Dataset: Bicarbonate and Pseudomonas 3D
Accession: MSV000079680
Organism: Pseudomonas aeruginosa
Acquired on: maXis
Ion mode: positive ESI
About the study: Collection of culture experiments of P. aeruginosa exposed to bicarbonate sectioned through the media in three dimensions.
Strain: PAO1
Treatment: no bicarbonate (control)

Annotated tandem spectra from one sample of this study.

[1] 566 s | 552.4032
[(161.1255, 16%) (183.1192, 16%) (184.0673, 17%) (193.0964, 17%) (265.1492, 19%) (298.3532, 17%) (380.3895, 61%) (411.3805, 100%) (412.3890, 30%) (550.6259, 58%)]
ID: LPE 23:0, C28H58NO7P, [M+H]+; lysophosphatidylethanolamine by its class-specific fragments. Branching and the place of the chain on the backbone are not determined.
Assigned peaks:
- 380.3895 C25H50NO+
- 411.3805 C26H51O3+

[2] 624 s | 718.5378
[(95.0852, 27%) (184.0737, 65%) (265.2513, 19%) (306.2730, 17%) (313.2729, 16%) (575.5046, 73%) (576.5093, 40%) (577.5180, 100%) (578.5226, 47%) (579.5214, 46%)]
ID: Ion formula C39H77NO8P+; adduct and structure open. Estimated probability 0.98.
Assigned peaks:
- 95.0852 C7H11+
- 184.0737 C5H15NO4P+
- 265.2513 C18H33O+
- 313.2729 C19H37O3+
- 575.5046 C37H67O4+
- 576.5093 C33H71NO4P+
- 577.5180 C37H69O4+

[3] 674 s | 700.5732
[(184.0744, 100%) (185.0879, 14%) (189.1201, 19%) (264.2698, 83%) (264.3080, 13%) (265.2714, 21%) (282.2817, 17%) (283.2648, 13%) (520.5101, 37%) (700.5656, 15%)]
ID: HexCer 18:1;O2/16:0, C40H77NO8, [M+H]+; hexosylceramide by its class-specific fragments.
Assigned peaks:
- 264.2698 C18H34N+
- 283.2648 C18H35O2+
- 520.5101 C34H66NO2+
- 700.5656 C40H78NO8+ precursor

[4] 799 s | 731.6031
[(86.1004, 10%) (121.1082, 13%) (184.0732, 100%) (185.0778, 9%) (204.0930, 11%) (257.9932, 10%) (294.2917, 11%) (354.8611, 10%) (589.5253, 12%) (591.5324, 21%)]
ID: Lipid: SM 36:1;O2 (C41H83N2O6P, [M+H]+). Only the total of carbons and double bonds is known.
Assigned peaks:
- 184.0732 C5H15NO4P+
